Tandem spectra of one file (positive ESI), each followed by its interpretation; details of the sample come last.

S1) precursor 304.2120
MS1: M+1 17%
85.0281 100 C4H5O2+
304.2115 11 C15H30NO5+ (precursor)
60.0805 7 C3H10N+
55.0540 4
97.1008 4
144.1015 4
103.0387 3
125.0958 3
145.0491 3
83.0852 3
-> [M+H]+ of CAR 8:0;O, C15H29NO5 (rule-based lipid annotation). The places of the oxygens and of any double bond are not determined. Observed at 6.0 min. CE 35.

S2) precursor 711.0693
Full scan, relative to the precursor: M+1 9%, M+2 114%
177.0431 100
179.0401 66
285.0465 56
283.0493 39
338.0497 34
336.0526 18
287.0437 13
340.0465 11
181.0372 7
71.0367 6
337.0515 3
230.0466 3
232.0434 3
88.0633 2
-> Not annotated. Observed at 6.0 min. CE 35.

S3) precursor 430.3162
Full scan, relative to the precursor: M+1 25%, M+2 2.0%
85.0280 100 C4H5O2+
430.3155 28 C23H44NO6+ (precursor)
60.0805 14 C3H10N+
287.2211 7 C16H31O4+
205.1945 6 C15H25+
223.2049 5 C15H27O+
95.0851 5 C7H11+
81.0695 5 C6H9+
144.1014 4 C7H14NO2+
269.2108 4 C16H29O3+
121.1007 4
109.1005 4
135.1164 3
69.0695 3
83.0851 3
97.1007 3
139.1113 2
149.1320 2
251.2002 2
123.1166 2
-> CAR 16:1;O2, C23H43NO6, [M+H]+; acylcarnitine by its class-specific fragments. Observed at 6.0 min. CE 35.

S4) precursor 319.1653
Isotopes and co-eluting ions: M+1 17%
85.0281 100 C4H5O2+
130.0646 84 C9H8N+
176.0702 12 C10H10NO2+
60.0805 12 C3H10N+
319.1642 8 C17H23N2O4+ (precursor)
144.1014 4
304.2857 3
299.0061 3
314.3506 2
297.8346 2
-> Likely formula C17H22N2O4 ([M+H]+, ion C17H23N2O4+). Class: Indoles and derivatives. Observed at 6.0 min. CE 35.
Candidates for C17H22N2O4 [M+H]+, with the chance of each: C[N+](C)(C)CC(CC(=O)[O-])OC(=O)Cc1c[nH]c2ccccc12, p=37%; not listed, p=63%

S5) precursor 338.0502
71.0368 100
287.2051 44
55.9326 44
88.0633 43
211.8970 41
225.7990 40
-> Unknown. Observed at 6.1 min. CE 35.

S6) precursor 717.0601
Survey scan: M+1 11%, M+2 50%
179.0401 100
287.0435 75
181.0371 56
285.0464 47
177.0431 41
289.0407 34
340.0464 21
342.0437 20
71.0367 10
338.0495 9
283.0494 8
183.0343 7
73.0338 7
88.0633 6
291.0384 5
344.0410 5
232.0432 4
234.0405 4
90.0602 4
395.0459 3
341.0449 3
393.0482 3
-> No confident match or formula. Observed at 6.1 min. CE 35.

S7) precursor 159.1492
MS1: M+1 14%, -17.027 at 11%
86.0961 100 C5H12N+ (C3H7NO lost)
57.0332 11 C3H5O+
69.0695 10 C5H9+ (C3H10N2O lost)
95.0598 9
142.1222 9 C8H16NO+ (NH3 lost)
159.1486 9 C8H19N2O+ (precursor)
82.0523 7
72.0805 7 C4H10N+ (C4H9NO lost)
41.0384 6 C3H5+
58.0649 6 C3H8N+
111.0548 6
74.0598 4
113.1147 3
64.9295 3
51.0100 3
75.0797 2
-> Likely formula C8H18N2O ([M+H]+, ion C8H19N2O+). Class: Carboxylic acids and derivatives. Observed at 6.1 min. CE 35.
Candidates for C8H18N2O [M+H]+, with the chance of each: C3:0 Cadaverine, CCC(=O)NCCCCCN, p=30%; not listed, p=70%

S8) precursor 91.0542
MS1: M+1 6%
91.0538 100 C7H7+ (precursor)
65.0383 49 C5H5+ (C2H2 lost)
41.0384 7 C3H5+ (C4H2 lost)
72.0803 5
81.0349 4
42.0399 4
-> Ion formula C7H7+; adduct and structure open. Observed at 6.1 min. CE 35.

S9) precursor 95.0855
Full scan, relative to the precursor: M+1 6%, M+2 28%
67.0539 100 C5H7+ (C2H4 lost)
95.0852 92 C7H11+ (precursor)
55.0540 69 C4H7+ (C3H4 lost)
54.0336 26
41.0384 18 C3H5+ (C4H6 lost)
93.0695 11
53.0384 10 C4H5+ (C3H6 lost)
65.0384 7 C5H5+ (C2H6 lost)
-> Ion formula C7H11+; adduct and structure open. May be an in-source fragment. Observed at 6.1 min. CE 35.

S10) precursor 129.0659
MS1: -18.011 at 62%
83.0600 100 C4H7N2+ (CH2O2 lost)
56.0493 20 C3H6N+ (C2H3NO2 lost)
44.0493 11 C2H6N+ (C3H3NO2 lost)
68.0492 7 C4H6N+ (CH3NO2 lost)
129.0654 6 C5H9N2O2+ (precursor)
70.0649 5 C4H8N+ (CHNO2 lost)
54.8972 4
83.0834 4
42.0336 4
-> Likely formula C5H8N2O2 ([M+H]+, ion C5H9N2O2+). Class: Carboxylic acids and derivatives. Observed at 6.1 min. CE 35.
Candidates for C5H8N2O2 [M+H]+, with the chance of each: 3-methyl-4,5-dihydro-1H-pyrazole-5-carboxylic acid, CC1=NNC(C(=O)O)C1, p=9%; 2-Amino-4-cyanobutanoic acid, N#CCCC(N)C(=O)O, p=6%; 2-methyl-4,5-dihydro-1H-imidazole-5-carboxylic acid, CC1=NCC(C(=O)O)N1, p=5%; 1,4,5,6-tetrahydropyridazine-6-carboxylic acid, O=C(O)C1CCC=NN1, p=4%; not listed, p=76%

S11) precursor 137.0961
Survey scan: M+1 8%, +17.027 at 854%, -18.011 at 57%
55.0176 100 C3H3O+ (C6H10 lost)
67.0539 63 C5H7+ (C4H6O lost)
91.0539 44 C7H7+ (C2H6O lost)
94.0648 27
137.0957 25 C9H13O+ (precursor)
93.0695 21 C7H9+ (C2H4O lost)
79.0540 17 C6H7+ (C3H6O lost)
95.0486 17 C6H7O+ (C3H6 lost)
43.0177 16 C2H3O+ (C7H10 lost)
81.0697 16 C6H9+ (C3H4O lost)
92.0574 13
95.0852 13 C7H11+ (C2H2O lost)
41.0385 13 C3H5+ (C6H8O lost)
119.0850 12 C9H11+ (H2O lost)
52.9656 8
55.0541 8 C4H7+ (C5H6O lost)
69.0696 8 C5H9+ (C4H4O lost)
61.0900 7
50.0546 7
-> Ion formula C9H13O+; adduct and structure open. May be an in-source fragment. Observed at 6.1 min. CE 35.

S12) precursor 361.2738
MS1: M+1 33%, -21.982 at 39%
79.0539 100 C6H7+
91.0538 86 C7H7+
93.0696 76 C7H9+
105.0694 76 C8H9+
81.0695 75 C6H9+
95.0852 72 C7H11+
67.0539 68 C5H7+
119.0851 54 C9H11+
107.0850 47 C8H11+
133.1010 41 C10H13+
131.0851 34 C10H11+
121.1009 33 C9H13+
147.1163 31 C11H15+
129.0543 31 C6H9O3+
55.0540 30 C4H7+
361.2734 26 C23H37O3+ (precursor)
171.1161 26 C13H15+
69.0696 25 C5H9+
109.1010 25 C8H13+
157.1009 23 C12H13+
117.0697 22 C9H9+
135.1160 20 C10H15+
57.0333 19 C3H5O+
329.7112 18
85.9130 17
103.0242 17
168.8082 17
112.0579 16
-> Ion formula C23H37O3+; adduct and structure open. Observed at 6.2 min. CE 35.

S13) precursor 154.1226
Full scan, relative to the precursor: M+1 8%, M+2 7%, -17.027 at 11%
55.0176 100 C3H3O+ (C6H13N lost)
154.1221 71 C9H16NO+ (precursor)
67.0539 64 C5H7+ (C4H9NO lost)
95.0851 48 C7H11+ (C2H5NO lost)
91.0538 28 C7H7+ (C2H9NO lost)
137.0956 20 C9H13O+ (NH3 lost)
93.0695 20 C7H9+ (C2H7NO lost)
59.0601 18
58.0649 16 C3H8N+ (C6H8O lost)
59.0727 14
55.0539 14 C4H7+ (C5H9NO lost)
109.1007 13 C8H13+ (CH3NO lost)
60.0635 10
81.0694 10 C6H9+ (C3H7NO lost)
119.0850 10 C9H11+ (H2O + NH3 lost)
41.0384 10 C3H5+
136.1115 8 C9H14N+ (H2O lost)
80.0492 6 C5H6N+ (C4H10O lost)
69.0697 6 C5H9+ (C4H7NO lost)
44.0493 5 C2H6N+
126.0912 5 C7H12NO+ (C2H4 lost)
60.0442 5 C2H6NO+ (C7H10 lost)
72.0442 4 C3H6NO+ (C6H10 lost)
83.0851 4
110.0961 4
126.1273 3
112.1118 3
60.0554 3
-> Ion formula C9H16NO+; adduct and structure open. Class: Carboxylic acids and derivatives. Observed at 6.2 min. CE 35.

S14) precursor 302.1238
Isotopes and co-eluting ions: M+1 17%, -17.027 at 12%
141.0179 100 C6H5O4+
81.0695 74 C6H9+
85.0281 74 C4H5O2+
109.0644 57 C7H9O+
113.0230 44 C5H5O3+
99.0801 28 C6H11O+
59.0602 24
154.0859 23 C8H12NO2+
95.0124 21 C5H3O2+
121.0648 21 C8H9O+
150.0448 19
-> Ion formula C13H20NO7+; adduct and structure open. Observed at 6.2 min. CE 35.

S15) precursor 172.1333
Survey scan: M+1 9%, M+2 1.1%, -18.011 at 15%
55.0176 100 C3H3O+
95.0851 64 C7H11+ (C2H7NO2 lost)
154.1221 60 C9H16NO+ (H2O lost)
67.0539 48 C5H7+
137.0956 33 C9H13O+ (H2O + NH3 lost)
91.0539 29 C7H7+ (C2H11NO2 lost)
93.0695 23 C7H9+ (C2H9NO2 lost)
172.1326 23 C9H18NO2+ (precursor)
119.0851 22 C9H11+ (2 H2O + NH3 lost)
109.1007 18 C8H13+ (CH5NO2 lost)
81.0695 6 C6H9+ (C3H9NO2 lost)
55.0540 5 C4H7+
110.0960 4 C7H12N+ (C2H6O2 lost)
136.1117 3 C9H14N+ (2 H2O lost)
79.0539 2 C6H7+ (C3H11NO2 lost)
41.0383 2 C3H5+
155.1061 2 C9H15O2+ (NH3 lost)
-> Putatively gabapentin (C9H17NO2, [M+H]+): C1CCCC(CN)(CC(=O)O)C1 Stereochemistry is not determined. Belongs to Carboxylic acids and derivatives. Observed at 6.2 min. CE 35.

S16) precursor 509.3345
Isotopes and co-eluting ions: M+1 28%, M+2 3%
184.0732 100 C5H15NO4P+
86.0962 11 C5H12N+
124.9995 6 C2H6O4P+
60.0805 2
-> Ion formula C24H50N2O7P+; adduct and structure open. Observed at 6.2 min. CE 35.
Candidates for C24H49N2O7P [M+H]+, with the chance of each: CCCCCCCCCCCCCCCC(=O)NC(COP(=O)([O-])OCC[N+](C)(C)C)C(=O)O, p=14%; not listed, p=86%

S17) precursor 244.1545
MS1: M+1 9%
85.0281 100 C4H5O2+
83.0488 9 C5H7O+
55.0540 5 C4H7+
185.0802 4 C9H13O4+ (C3H9N lost)
60.0805 3 C3H10N+
244.1537 2 C12H22NO4+ (precursor)
57.0332 2 C3H5O+
-> CAR 5:1, C12H22NO4, [M]+ (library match). Compound class: acylcarnitine. Observed at 6.2 min. CE 35.

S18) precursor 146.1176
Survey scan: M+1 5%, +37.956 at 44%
100.1116 100 C6H14N+ (CH2O2 lost)
55.0540 30 C4H7+ (C3H9NO2 lost)
83.0852 7 C6H11+ (CH5NO2 lost)
72.0804 6 C4H10N+ (C3H6O2 lost)
64.9270 4
57.0696 4 C4H9+ (C3H7NO2 lost)
58.9947 4
62.9287 4
100.0212 4
44.0492 4
41.0384 3
146.1170 3 C7H16NO2+ (precursor)
84.0440 2
-> Ion formula C7H16NO2+; adduct and structure open. Class: Carboxylic acids and derivatives. Observed at 6.2 min. CE 35.

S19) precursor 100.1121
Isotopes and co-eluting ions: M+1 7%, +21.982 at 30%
55.0540 100 C4H7+ (C2H7N lost)
100.1117 51 C6H14N+ (precursor)
41.0384 37 C3H5+ (C3H9N lost)
83.0600 28
57.0696 21 C4H9+ (C2H5N lost)
83.0852 21 C6H11+ (NH3 lost)
44.0493 20 C2H6N+ (C4H8 lost)
42.0336 17 C2H4N+ (C4H10 lost)
59.0601 16
56.0492 14 C3H6N+ (C3H8 lost)
44.0130 8
72.0804 5 C4H10N+ (C2H4 lost)
60.9672 3
-> Ion formula C6H14N+; adduct and structure open. May be an in-source fragment. Possibly an in-source product of S18. Observed at 6.2 min. CE 35.

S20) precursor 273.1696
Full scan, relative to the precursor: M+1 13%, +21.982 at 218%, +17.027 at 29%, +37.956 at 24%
81.0695 100 C6H9+
195.1371 82 C12H19O2+ (C2H6O3 lost)
95.0850 67 C7H11+
149.1317 60 C11H17+
67.0539 50 C5H7+
93.0695 46 C7H9+
177.1270 42 C12H17O+ (C2H8O4 lost)
159.1163 36 C12H15+
135.1167 33 C10H15+
133.1007 29 C10H13+
117.0693 25 C9H9+
219.1370 25 C14H19O2+ (3 H2O lost)
131.0851 20 C10H11+
97.0644 19 C6H9O+
79.0539 19 C6H7+
128.0693 16
248.7993 16
80.0928 16
59.9105 15
63.9228 15
-> Ion formula C14H25O5+; adduct and structure open. Observed at 6.3 min. CE 35.

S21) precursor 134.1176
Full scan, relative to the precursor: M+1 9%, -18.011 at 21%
86.0960 100 C5H12N+ (CH4O2 lost)
72.0804 92 C4H10N+ (C2H6O2 lost)
134.1172 78 C6H16NO2+ (precursor)
90.0910 52 C4H12NO+ (C2H4O lost)
58.0648 34 C3H8N+ (C3H8O2 lost)
45.0334 25 C2H5O+ (C4H11NO lost)
97.9930 12
42.0336 12 C2H4N+ (C4H12O2 lost)
42.9212 11
-> Ion formula C6H16NO2+; adduct and structure open. Class: Organonitrogen compounds. Observed at 6.3 min. CE 35.
Candidates, with the chance of each: bis(2-hydroxyethyl)-dimethylazanium, C[N+](C)(CCO)CCO as [M]+, p=25%; diethyl-hydroxy-(2-hydroxyethyl)azanium, CC[N+](O)(CC)CCO as [M]+, p=11%; Ethyl diethanolamine, CCN(CCO)CCO as [M]+, p=4%; not listed, p=60%

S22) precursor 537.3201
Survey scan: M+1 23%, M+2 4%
85.0281 100 C4H5O2+
126.0216 53 C2H8NO3S+
537.3195 45 C25H49N2O8S+ (precursor)
412.3051 27 C23H42NO5+
60.0806 17 C3H10N+
144.1016 17 C7H14NO2+
287.2213 16 C16H31O4+
269.2108 9 C16H29O3+
358.2041 7 C18H32NO4S+
223.2054 7 C15H27O+
205.1946 6 C15H25+
95.0852 6 C7H11+
269.0989 6 C17H17OS+
81.0696 6 C6H9+
411.3212 6 C23H43N2O4+
162.1121 5 C7H16NO3+
109.1009 5 C8H13+
121.1009 5 C9H13+
135.1164 4 C10H15+
268.2266 4 C16H30NO2+
149.1321 4 C11H17+
251.1999 4
376.2145 4
123.1165 3
83.0853 3
67.0540 3
325.2366 3
97.1009 3
-> Likely formula C25H48N2O8S ([M+H]+, ion C25H49N2O8S+). Class: Fatty Acyls. Observed at 6.3 min. CE 35.
Candidates for C25H48N2O8S [M+H]+, with the chance of each: C[N+](C)(C)CC(CC(=O)[O-])OC(=O)CCCCCCCCCCCCCCC(=O)NCCS(=O)(=O)O (in silico), p=21%; not listed, p=79%

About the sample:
Organism: Homo sapiens
Mass spectrometer: Thermo Orbitrap Fusion Lumos Tribrid
Study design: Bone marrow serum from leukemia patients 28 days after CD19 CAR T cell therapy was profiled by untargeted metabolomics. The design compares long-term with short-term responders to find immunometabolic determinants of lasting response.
Material: bone marrow serum
Method: HILIC positive
Clinical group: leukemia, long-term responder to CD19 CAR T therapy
Treatment: CD19 CAR T cell therapy
Time: day 28 after CAR T infusion
Title: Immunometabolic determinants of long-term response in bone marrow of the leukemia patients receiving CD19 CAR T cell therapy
